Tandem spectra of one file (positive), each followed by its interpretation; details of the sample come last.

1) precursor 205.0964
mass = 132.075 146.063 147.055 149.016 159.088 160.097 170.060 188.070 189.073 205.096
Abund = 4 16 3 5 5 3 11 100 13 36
assignment = - - - - - - [C11H8NO+ (loss of H2O + NH3)] [C11H10NO2+ (loss of NH3)] - [C11H13N2O2+ precursor]
C11H12N2O2, seen as [M+H]+. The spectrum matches Tryptophan, NC(Cc1c[nH]c2ccccc12)C(=O)O (MSI level 2). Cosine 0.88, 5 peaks. RT 1.8 min.

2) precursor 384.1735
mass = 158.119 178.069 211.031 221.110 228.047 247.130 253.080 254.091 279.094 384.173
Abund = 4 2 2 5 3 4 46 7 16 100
assignment = - [C10H12NS+] - [C12H17N2S+] - - [C15H13N2S+] - [C17H15N2S+] [C21H26N3O2S+ precursor]
C21H25N3O2S, [M+H]+: Quetiapine or an isomer (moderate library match). OCCOCCN1CCN(C2=Nc3ccccc3Sc3ccccc32)CC1. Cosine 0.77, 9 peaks. RT 3.5 min.

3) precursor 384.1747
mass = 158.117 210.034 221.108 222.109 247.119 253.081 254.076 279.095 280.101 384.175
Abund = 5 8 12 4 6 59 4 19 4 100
assignment = [C8H16NO2+] - [C15H13N2+] - - [C15H13N2S+] - [C17H15N2S+] - [C21H26N3O2S+ precursor]
Tentative: Quetiapine (C21H25N3O2S, [M+H]+), OCCOCCN1CCN(C2=Nc3ccccc3Sc3ccccc32)CC1, or a close isomer. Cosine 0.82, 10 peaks. RT 3.5 min.

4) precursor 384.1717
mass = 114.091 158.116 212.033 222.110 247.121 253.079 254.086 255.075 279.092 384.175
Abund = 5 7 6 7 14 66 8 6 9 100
assignment = - - - - [C17H15N2+] [C15H13N2S+] [C15H14N2S+•] - - [C21H26N3O2S+ precursor]
Tentative: Quetiapine (C21H25N3O2S, [M+H]+), OCCOCCN1CCN(C2=Nc3ccccc3Sc3ccccc32)CC1, or a close isomer. RT 3.5 min.

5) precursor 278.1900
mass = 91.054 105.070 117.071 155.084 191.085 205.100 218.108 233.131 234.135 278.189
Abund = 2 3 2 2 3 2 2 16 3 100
assignment = [C7H7+] [C8H9+] [C9H9+] [C12H11+] [C15H11+ (loss of C5H13N)] [C16H13+ (loss of C4H11N)] [C17H14+•] [C18H17+ (loss of C2H7N)] - [C20H24N+ precursor]
The ion is C20H24N+. Class: Dibenzocycloheptenes. RT 4.2 min.

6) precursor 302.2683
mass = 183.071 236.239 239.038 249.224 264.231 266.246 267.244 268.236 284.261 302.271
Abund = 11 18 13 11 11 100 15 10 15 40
assignment = - [C16H30N+ (loss of CH6O3)] - - - [C17H32NO+ (loss of 2 H2O)] - - - [C17H36NO3+ precursor]
The ion is C17H36NO3+. RT 4.7 min.
Candidates for C17H35NO3 [M+H]+, with the chance of each: 2-dodecyl-5-(hydroxymethyl)pyrrolidine-3,4-diol, CCCCCCCCCCCCC1NC(CO)C(O)C1O (0.15); 2-(hydroxymethyl)-6-undecylpiperidine-3,4-diol, CCCCCCCCCCCC1CC(O)C(O)C(CO)N1 (0.09); 2-(1-hydroxytridecyl)pyrrolidine-3,4-diol, CCCCCCCCCCCCC(O)C1NCC(O)C1O (0.07); other (0.69)

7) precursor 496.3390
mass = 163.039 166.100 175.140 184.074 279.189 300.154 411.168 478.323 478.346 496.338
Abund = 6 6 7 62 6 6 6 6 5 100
assignment = [C9H7O3+] - - [C5H15NO4P+] - - - - - [C24H51NO7P+ precursor]
The ion is C24H51NO7P+. Class: Glycerophospholipids. RT 5.9 min.

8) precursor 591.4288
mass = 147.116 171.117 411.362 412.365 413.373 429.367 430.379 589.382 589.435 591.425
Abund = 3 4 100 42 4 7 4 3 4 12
assignment = - [C13H15+] [C29H47O+] - - - - - - [C35H59O7+ precursor]
Likely formula C35H58O7 ([M+H]+, ion C35H59O7+). RT 7.1 min.
Candidates for C35H58O7 [M+H]+, with the chance of each: CCC(CCC(C)C1CCC2C3C(=O)C=C4CC(OC5OC(CO)C(O)C(O)C5O)CCC4(C)C3CCC12C)C(C)C (0.47); other (0.53)

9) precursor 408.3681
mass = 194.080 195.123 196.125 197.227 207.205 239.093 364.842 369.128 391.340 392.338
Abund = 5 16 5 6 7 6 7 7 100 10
assignment = - [C8H19O5+] - [C14H29+] - - - - [C22H47O5+ (loss of NH3)] [C21H46NO5+ (loss of CH4)]
Likely formula C22H46O5 ([M+NH4]+, ion C22H50NO5+). RT 7.3 min.
Candidates for C22H46O5 [M+NH4]+, with the chance of each: 2-[2-[2-(2-tetradecoxyethoxy)ethoxy]ethoxy]ethanol, CCCCCCCCCCCCCCOCCOCCOCCOCCO (0.48); other (0.52)

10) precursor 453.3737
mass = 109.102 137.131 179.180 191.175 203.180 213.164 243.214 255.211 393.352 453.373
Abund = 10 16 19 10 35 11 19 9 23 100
assignment = [C8H13+] [C10H17+] [C13H23+] - [C15H23+] [C16H21+] - [C19H27+] [C29H45+ (loss of C2H4O2)] [C31H49O2+ precursor]
The ion is C31H49O2+. RT 8.8 min.
Candidates, with the chance of each: COC(=O)C12CCC(C)(C)CC1C1=CCC3C4(C)CC=CC(C)(C)C4CCC3(C)C1(C)CC2 as [M+H]+ (0.17); COC(=O)C12CCC(C)(C)CC1C1=CCC3C4(C)CCC(O)C(C)(C)C4CCC3(C)C1(C)CC2 as [M+H-H2O]+ (0.08); COC(=O)C12CCC(C)(C)CC1C1=CCC3C4(C)CCC(=C(C)C)C4CCC3(C)C1(C)CC2 as [M+H]+ (0.04); COC(=O)C1(C)CCC2(C)CCC3(C)C(=CCC4C5(C)CC=CC(C)(C)C5CCC43C)C2C1 as [M+H]+ (in silico) (0.03); other (0.68)

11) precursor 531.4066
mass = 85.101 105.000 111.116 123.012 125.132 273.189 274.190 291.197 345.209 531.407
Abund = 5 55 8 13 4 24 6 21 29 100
assignment = [C6H13+] [C3H5O2S+] [C8H15+] [C3H7O3S+] [C9H17+] [C15H29O2S+] - - [C18H33O4S+] [C30H59O5S+ precursor]
[M+H]+ of C30H58O5S; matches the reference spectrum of CCCCCCCCCCCCOC(=O)CCSCCC(=O)OCCCCCCC(O)CCCCC. Chain isomers are possible. RT 8.9 min.

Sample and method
Species: Homo sapiens
Instrument: maXis
Study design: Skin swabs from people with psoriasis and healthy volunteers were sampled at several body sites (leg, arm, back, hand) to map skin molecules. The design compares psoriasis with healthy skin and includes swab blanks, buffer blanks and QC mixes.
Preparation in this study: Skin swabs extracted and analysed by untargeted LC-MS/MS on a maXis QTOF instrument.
Sample metadata: material: skin swab; clinical group: psoriasis
Project: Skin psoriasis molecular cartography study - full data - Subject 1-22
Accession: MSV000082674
